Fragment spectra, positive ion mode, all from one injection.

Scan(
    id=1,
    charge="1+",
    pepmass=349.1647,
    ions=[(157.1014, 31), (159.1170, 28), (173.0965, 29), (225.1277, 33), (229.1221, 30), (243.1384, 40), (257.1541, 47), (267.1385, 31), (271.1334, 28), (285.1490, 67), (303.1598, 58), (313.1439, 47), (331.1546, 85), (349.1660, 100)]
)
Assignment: Composition C19H25O6+; not identified further. Confidence 1.00. Retention time: 384 s.

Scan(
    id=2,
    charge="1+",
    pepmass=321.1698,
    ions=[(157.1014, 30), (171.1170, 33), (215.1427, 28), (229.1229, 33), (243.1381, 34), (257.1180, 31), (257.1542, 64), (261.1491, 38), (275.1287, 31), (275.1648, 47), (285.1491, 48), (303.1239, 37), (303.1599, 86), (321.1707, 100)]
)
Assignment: Composition C18H25O5+; not identified further. Confidence 1.00. Retention time: 381 s.

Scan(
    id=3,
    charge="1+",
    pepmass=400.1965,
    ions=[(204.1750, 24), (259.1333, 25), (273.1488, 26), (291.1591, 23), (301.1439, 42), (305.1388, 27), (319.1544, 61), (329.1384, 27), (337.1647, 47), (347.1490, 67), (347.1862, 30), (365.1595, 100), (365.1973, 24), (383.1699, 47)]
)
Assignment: Peaks explained: 365.1595 C19H25O7+, 347.1490 C19H23O6+, 337.1647 C18H25O6+, 319.1544 C18H23O5+. Composition C19H30NO8+; not identified further. Confidence 1.00. Retention time: 384 s.

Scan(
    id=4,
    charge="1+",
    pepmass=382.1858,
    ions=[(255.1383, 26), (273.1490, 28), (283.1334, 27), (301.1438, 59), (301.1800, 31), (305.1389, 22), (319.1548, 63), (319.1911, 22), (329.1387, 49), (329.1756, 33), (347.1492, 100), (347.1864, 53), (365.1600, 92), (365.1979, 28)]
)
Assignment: Likely formula C19H24O7 ([M+NH4]+, ion C19H28NO7+). Confidence 0.96. Retention time: 380 s.

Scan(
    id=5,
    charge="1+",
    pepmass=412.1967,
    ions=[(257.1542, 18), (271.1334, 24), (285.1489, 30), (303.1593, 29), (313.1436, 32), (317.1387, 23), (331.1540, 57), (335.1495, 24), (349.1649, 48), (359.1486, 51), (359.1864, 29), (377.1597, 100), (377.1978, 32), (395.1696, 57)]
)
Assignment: Likely formula C20H26O8 ([M+NH4]+, ion C20H30NO8+). Confidence 0.98. Retention time: 386 s.

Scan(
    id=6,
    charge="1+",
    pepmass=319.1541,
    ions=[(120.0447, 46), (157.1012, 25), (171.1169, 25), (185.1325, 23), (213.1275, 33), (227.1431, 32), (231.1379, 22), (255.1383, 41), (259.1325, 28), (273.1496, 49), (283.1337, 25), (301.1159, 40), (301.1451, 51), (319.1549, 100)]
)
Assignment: Composition C18H23O5+; not identified further. Confidence 1.00. Retention time: 383 s.
Possible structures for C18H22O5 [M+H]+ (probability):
Eurycolactone D, CC1CC(=O)C2(C)C1=CC(=O)C1(C)C3C(=O)OC(C3C)C(O)C21, p=10%
none of these, p=90%

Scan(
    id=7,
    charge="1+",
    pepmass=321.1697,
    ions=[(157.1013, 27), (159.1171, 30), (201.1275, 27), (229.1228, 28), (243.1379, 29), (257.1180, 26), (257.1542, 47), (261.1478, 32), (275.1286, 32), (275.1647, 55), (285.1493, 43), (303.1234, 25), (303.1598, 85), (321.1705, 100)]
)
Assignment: Assigned ions: 303.1598 C18H23O4+, 275.1647 C17H23O3+, 257.1542 C17H21O2+. Likely formula C18H24O5 ([M+H]+, ion C18H25O5+). Confidence 0.90. Retention time: 387 s.

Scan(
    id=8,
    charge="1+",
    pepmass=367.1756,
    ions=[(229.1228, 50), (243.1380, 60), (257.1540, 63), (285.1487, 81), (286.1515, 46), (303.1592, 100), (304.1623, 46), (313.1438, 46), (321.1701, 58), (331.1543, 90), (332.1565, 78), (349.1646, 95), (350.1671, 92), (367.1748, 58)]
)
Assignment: Assigned ions: 349.1646 C19H25O6+, 331.1543 C19H23O5+, 303.1592 C18H23O4+, 285.1487 C18H21O3+, 257.1540 C17H21O2+, 243.1380 C16H19O2+. Likely formula C19H26O7 ([M+H]+, ion C19H27O7+). Confidence 0.94. Retention time: 382 s.

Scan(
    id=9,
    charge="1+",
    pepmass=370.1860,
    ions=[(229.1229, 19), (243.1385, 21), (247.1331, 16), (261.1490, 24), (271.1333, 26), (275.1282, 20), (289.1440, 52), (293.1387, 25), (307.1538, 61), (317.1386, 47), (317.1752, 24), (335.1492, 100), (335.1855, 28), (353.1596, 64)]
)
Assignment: Likely formula C18H24O7 ([M+NH4]+, ion C18H28NO7+). Confidence 0.97. Retention time: 383 s.

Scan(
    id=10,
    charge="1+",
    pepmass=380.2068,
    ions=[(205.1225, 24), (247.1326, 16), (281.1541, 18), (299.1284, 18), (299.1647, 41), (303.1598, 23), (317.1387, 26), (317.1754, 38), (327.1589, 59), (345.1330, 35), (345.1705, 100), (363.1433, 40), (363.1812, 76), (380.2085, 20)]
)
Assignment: Peaks explained: 363.1812 C20H27O6+, 345.1705 C20H25O5+, 299.1647 C19H23O3+. Likely formula C20H26O6 ([M+NH4]+, ion C20H30NO6+). Confidence 0.97. Retention time: 385 s.

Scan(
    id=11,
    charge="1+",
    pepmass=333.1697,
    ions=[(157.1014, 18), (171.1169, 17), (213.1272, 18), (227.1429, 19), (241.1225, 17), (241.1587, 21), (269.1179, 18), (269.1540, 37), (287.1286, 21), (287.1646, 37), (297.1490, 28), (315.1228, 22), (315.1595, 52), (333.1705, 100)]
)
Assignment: Composition C19H25O5+; not identified further. Confidence 1.00. Retention time: 385 s.

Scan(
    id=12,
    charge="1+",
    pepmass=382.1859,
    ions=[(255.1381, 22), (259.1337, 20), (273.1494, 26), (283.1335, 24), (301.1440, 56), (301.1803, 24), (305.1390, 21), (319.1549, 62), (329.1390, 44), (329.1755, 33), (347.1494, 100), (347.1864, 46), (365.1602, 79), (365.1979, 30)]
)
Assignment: Likely formula C19H24O7 ([M+NH4]+, ion C19H28NO7+). Confidence 0.95. Retention time: 386 s.

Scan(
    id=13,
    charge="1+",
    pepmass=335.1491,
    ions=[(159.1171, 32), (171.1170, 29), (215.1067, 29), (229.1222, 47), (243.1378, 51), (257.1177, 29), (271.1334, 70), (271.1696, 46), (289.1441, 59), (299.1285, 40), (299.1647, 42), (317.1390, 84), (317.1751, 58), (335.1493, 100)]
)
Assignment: Composition C18H23O6+; not identified further. Confidence 1.00. Retention time: 380 s.

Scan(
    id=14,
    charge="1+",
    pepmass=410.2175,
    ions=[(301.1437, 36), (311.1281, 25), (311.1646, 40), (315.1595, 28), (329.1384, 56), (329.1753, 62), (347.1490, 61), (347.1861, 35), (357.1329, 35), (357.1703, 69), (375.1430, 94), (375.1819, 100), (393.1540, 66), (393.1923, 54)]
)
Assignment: Fragments: 375.1819 C21H27O6+, 357.1703 C21H25O5+, 347.1490 C19H23O6+, 329.1753 C20H25O4+. Likely formula C21H28O7 ([M+NH4]+, ion C21H32NO7+). Confidence 0.98. Retention time: 385 s.

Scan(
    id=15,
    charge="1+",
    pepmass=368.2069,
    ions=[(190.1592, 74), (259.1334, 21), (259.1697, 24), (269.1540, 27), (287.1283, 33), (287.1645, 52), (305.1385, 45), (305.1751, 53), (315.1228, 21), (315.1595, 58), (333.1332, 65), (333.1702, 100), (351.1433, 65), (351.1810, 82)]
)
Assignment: Composition C19H30NO6+; not identified further. Confidence 1.00. Retention time: 384 s.

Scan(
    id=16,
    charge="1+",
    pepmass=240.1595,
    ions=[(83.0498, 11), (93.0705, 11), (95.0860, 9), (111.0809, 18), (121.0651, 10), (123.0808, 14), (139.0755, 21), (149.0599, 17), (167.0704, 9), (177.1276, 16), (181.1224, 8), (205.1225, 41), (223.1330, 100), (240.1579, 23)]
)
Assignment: Assigned ions: 223.1330 C13H19O3+, 205.1225 C13H17O2+. Composition C13H22NO3+; not identified further. Confidence 1.00. Retention time: 381 s.

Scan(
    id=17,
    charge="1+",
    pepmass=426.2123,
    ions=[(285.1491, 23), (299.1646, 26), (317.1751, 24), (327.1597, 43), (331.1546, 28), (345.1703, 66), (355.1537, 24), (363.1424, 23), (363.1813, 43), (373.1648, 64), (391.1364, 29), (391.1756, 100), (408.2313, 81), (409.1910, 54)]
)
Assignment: Likely formula C21H28O8 ([M+NH4]+, ion C21H32NO8+). Confidence 0.97. Retention time: 381 s.

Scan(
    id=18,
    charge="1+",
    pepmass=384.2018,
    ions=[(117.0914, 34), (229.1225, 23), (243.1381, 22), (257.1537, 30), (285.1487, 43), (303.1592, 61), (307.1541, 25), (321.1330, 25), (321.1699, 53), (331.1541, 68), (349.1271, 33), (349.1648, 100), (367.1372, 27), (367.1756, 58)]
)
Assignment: Likely formula C19H26O7 ([M+NH4]+, ion C19H30NO7+). Confidence 0.97. Retention time: 380 s.

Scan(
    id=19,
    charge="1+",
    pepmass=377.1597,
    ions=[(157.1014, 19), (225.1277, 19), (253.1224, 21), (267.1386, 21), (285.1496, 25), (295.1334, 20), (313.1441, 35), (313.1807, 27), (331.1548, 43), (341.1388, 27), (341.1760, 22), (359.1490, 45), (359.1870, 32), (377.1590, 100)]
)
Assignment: Composition C20H25O7+; not identified further. Confidence 1.00. Retention time: 385 s.

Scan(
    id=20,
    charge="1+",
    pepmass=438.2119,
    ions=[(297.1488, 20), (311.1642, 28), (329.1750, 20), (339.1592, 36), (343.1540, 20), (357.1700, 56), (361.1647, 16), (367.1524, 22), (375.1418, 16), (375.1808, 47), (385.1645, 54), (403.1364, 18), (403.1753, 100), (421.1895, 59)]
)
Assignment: Likely formula C22H28O8 ([M+NH4]+, ion C22H32NO8+). Confidence 0.95. Retention time: 382 s.

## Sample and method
Source given for the study: environmental samples
Mass spectrometer: Q Exactive
Preparation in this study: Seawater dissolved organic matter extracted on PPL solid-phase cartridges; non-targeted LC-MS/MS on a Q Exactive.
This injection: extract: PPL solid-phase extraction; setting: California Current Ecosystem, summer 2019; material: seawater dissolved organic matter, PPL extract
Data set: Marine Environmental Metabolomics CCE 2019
